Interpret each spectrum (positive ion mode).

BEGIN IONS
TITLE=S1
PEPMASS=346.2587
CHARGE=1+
55.0545 212 C4H7+
60.0446 999
67.0542 350 C5H7+
69.0699 144 C5H9+
79.0542 256 C6H7+
81.0698 366 C6H9+
91.0542 236 C7H7+
93.0699 277 C7H9+
95.0855 305 C7H11+
99.0805 150 C6H11O+
105.0698 283 C8H9+
107.0855 228 C8H11+
109.1013 148 C8H13+
119.0854 250 C9H11+
121.1009 159 C9H13+
123.0803 153 C8H11O+
131.0854 178 C10H11+
133.1013 175 C10H13+
257.1892 126 C18H25O+ (loss of H11NO4)
275.2003 874 C18H27O2+ (loss of H9NO3)
293.2102 475 C18H29O3+ (loss of 2 H2O + NH3)
346.2579 351 precursor
END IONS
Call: Composition C18H36NO5+; not identified further. tR 4.9 min.

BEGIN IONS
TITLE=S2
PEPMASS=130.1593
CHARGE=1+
57.0701 63 C4H9+ (loss of C4H11N)
67.0541 7
74.0236 108
74.0963 75 C4H12N+ (loss of C4H8)
77.9985 31
84.0443 36
84.0807 62
85.0647 22
86.0962 22 C5H12N+ (loss of C3H8)
87.0039 105
88.0393 9
88.1120 536 C5H14N+ (loss of C3H6)
96.0094 11
102.0913 13
103.0541 16
113.9636 29
130.1590 999 precursor
END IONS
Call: Composition C8H20N+; not identified further. tR 4.9 min.

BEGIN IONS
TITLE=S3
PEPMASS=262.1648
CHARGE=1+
67.0543 182 C5H7+
69.0700 146 C5H9+
79.0542 249 C6H7+
81.0698 189 C6H9+
83.0490 150 C5H7O+
93.0698 261 C7H9+
95.0855 129 C7H11+
107.0489 144 C7H7O+
107.0854 112 C8H11+
111.0439 315 C6H7O2+
111.0803 105 C7H11O+
121.1012 567 C9H13+
135.1165 201 C10H15+
139.1116 215 C9H15O+
145.1012 184 C11H13+
153.1273 106 C10H17O+
163.1116 408 C11H15O+ (loss of CH9NO4)
181.1221 308 C11H17O2+ (loss of CH7NO3)
191.1066 292 C12H15O2+ (loss of H9NO3)
209.1164 213 C12H17O3+ (loss of 2 H2O + NH3)
227.1275 859 C12H19O4+ (loss of H2O + NH3)
245.1382 999 C12H21O5+ (loss of NH3)
END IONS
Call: Likely formula C12H20O5 ([M+NH4]+, ion C12H24NO5+). tR 4.9 min.

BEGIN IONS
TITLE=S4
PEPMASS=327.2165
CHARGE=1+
55.0544 400 C4H7+
57.0337 354 C3H5O+
67.0543 540 C5H7+
69.0699 370 C5H9+
79.0541 420 C6H7+
81.0698 777 C6H9+
91.0541 319 C7H7+
93.0698 507 C7H9+
95.0854 440 C7H11+
97.0648 310 C6H9O+
99.0803 364 C6H11O+
105.0698 254 C8H9+
107.0489 256 C7H7O+
107.0855 373 C8H11+
109.0648 391 C7H9O+
119.0856 330 C9H11+
123.0803 388 C8H11O+
125.0960 314 C8H13O+
131.0853 247 C10H11+
273.1841 388 C18H25O2+ (loss of 3 H2O)
291.1949 999 C18H27O3+ (loss of 2 H2O)
309.2054 293 C18H29O4+ (loss of H2O)
END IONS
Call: Composition C18H31O5+; not identified further. tR 4.9 min.

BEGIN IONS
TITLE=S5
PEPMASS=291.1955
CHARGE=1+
55.0544 197 C4H7+
67.0542 348 C5H7+
69.0699 166 C5H9+
79.0542 350 C6H7+
81.0698 448 C6H9+
91.0541 301 C7H7+
93.0699 284 C7H9+
95.0490 174 C6H7O+
95.0854 244 C7H11+
105.0699 240 C8H9+
107.0489 194 C7H7O+
107.0854 196 C8H11+
109.0648 301 C7H9O+
119.0854 197 C9H11+
121.0645 191 C8H9O+
131.0856 197 C10H11+
135.0805 238 C9H11O+
149.0959 184 C10H13O+
166.0860 232
238.1521 154
273.1844 318 C18H25O2+ (loss of H2O)
291.1949 999 precursor
END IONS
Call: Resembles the [M+H-H2O]+ spectrum of FA 18:3;O2 (m/z 293.2111); the precursor differs by -H2. That gives C18H27O3+. The link is tentative. Possibly an in-source product of S4. tR 4.9 min.

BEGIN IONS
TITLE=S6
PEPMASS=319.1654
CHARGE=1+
67.0542 36
79.0542 51 C6H7+
81.0699 50 C6H9+
93.0698 40 C7H9+
95.0855 35
105.0698 29
106.0650 124 C7H8N+
120.0806 33
124.0755 73 C7H10NO+
132.0807 47 C9H10N+
134.0599 136 C8H8NO+
135.0679 39
148.0755 999 C9H10NO+
149.0836 28
166.0861 805 C9H12NO2+
176.0706 57 C10H10NO2+
194.0811 434 C10H12NO3+
259.1443 28
273.1592 226 C16H21N2O2+ (loss of CH2O2)
291.1697 33
301.1541 223 C17H21N2O3+ (loss of H2O)
319.1642 40 precursor
END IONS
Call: Likely formula C17H22N2O4 ([M+H]+, ion C17H23N2O4+). tR 5.0 min.

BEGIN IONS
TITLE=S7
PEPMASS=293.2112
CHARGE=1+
55.0544 290 C4H7+
67.0542 578 C5H7+
69.0698 194 C5H9+
79.0541 453 C6H7+
81.0333 216 C5H5O+
81.0698 822 C6H9+
91.0541 421 C7H7+
93.0697 440 C7H9+
95.0490 328 C6H7O+
95.0854 666 C7H11+
105.0698 344 C8H9+
107.0854 279 C8H11+
109.0647 426 C7H9O+
109.1009 249 C8H13+
119.0855 300 C9H11+
121.1012 157 C9H13+
123.0804 332 C8H11O+
133.1011 222 C10H13+
137.0960 235 C9H13O+
151.1114 440 C10H15O+
275.2000 840 C18H27O2+ (loss of H2O)
293.2107 999 precursor
END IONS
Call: Composition C18H29O3+; not identified further. tR 5.0 min.

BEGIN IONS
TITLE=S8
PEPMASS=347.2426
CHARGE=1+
67.0543 403 C5H7+
69.0699 340 C5H9+
71.0491 335 C4H7O+
79.0541 358 C6H7+
81.0698 682 C6H9+
91.0540 364 C7H7+
93.0698 396 C7H9+
95.0854 414 C7H11+
97.0646 246 C6H9O+
99.0803 324 C6H11O+
105.0699 367 C8H9+
107.0853 276 C8H11+
109.0647 397 C7H9O+
119.0856 295 C9H11+
123.0803 453 C8H11O+
127.0751 235 C7H11O2+
133.1011 290 C10H13+
147.1168 239 C11H15+
207.1381 242
275.2002 764 C18H27O2+ (loss of H8O4)
293.2107 999 C18H29O3+ (loss of 3 H2O)
311.2215 246 C18H31O4+ (loss of 2 H2O)
END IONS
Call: Likely formula C18H34O6 ([M+H]+, ion C18H35O6+). tR 5.0 min.

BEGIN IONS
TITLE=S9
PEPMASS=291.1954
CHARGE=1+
55.0544 210 C4H7+
57.0337 164 C3H5O+
67.0544 251 C5H7+
79.0541 334 C6H7+
81.0698 375 C6H9+
91.0541 239 C7H7+
93.0699 293 C7H9+
95.0492 145 C6H7O+
95.0856 216 C7H11+
105.0699 210 C8H9+
107.0491 179 C7H7O+
107.0854 198 C8H11+
109.0648 378 C7H9O+
117.0698 167 C9H9+
119.0855 209 C9H11+
121.0646 148 C8H9O+
131.0854 222 C10H11+
135.0804 203 C9H11O+
149.0963 195 C10H13O+
166.0864 198
273.1847 405 C18H25O2+ (loss of H2O)
291.1951 999 precursor
END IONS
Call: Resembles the [M+H-H2O]+ spectrum of FA 18:3;O2 (m/z 293.2111); the precursor differs by -H2. Ion formula C18H27O3+. The formula is firmer than the structure. tR 5.0 min.

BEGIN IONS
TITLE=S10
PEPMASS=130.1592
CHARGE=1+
50.0022 6
50.0180 8
57.0701 64 C4H9+ (loss of C4H11N)
62.9200 7
67.0541 12
74.0235 127
74.0963 64 C4H12N+ (loss of C4H8)
77.9986 40
84.0443 38
84.0807 81
85.0646 20
86.0963 19
87.0039 143
88.1119 578 C5H14N+ (loss of C3H6)
102.0913 12
103.0539 10
113.9635 32
130.1589 999 precursor
END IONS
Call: Composition C8H20N+; not identified further. tR 5.0 min.

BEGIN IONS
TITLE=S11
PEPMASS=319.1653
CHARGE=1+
67.0544 42 C5H7+
79.0541 53 C6H7+
81.0696 67 C6H9+
93.0698 66 C7H9+
95.0855 54 C7H11+
97.0649 38
99.0438 54 C5H7O2+
106.0650 115 C7H8N+
120.0808 40 C8H10N+
124.0756 53 C7H10NO+
132.0803 55 C9H10N+
134.0601 118 C8H8NO+
135.0677 53
145.1011 35
148.0754 999 C9H10NO+
149.0831 51
166.0860 753 C9H12NO2+
176.0700 59 C10H10NO2+
194.0809 411 C10H12NO3+
273.1591 225 C16H21N2O2+ (loss of CH2O2)
301.1542 221 C17H21N2O3+ (loss of H2O)
319.1644 51 precursor
END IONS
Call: Likely formula C17H22N2O4 ([M+H]+, ion C17H23N2O4+). tR 5.0 min.

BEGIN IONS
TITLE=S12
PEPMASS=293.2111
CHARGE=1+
55.0544 357 C4H7+
57.0700 189 C4H9+
67.0542 578 C5H7+
69.0699 222 C5H9+
79.0541 511 C6H7+
81.0697 999 C6H9+
91.0541 360 C7H7+
93.0698 425 C7H9+
95.0490 301 C6H7O+
95.0854 624 C7H11+
105.0698 423 C8H9+
107.0854 279 C8H11+
109.0647 327 C7H9O+
109.1012 260 C8H13+
119.0854 284 C9H11+
121.1010 213 C9H13+
123.0804 210 C8H11O+
131.0854 193 C10H11+
133.1009 225 C10H13+
151.1115 397 C10H15O+
275.2000 847 C18H27O2+ (loss of H2O)
293.2104 998 precursor
END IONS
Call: Composition C18H29O3+; not identified further. tR 5.0 min.

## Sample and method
Organism: Mus musculus
Instrument: Q Exactive
Title: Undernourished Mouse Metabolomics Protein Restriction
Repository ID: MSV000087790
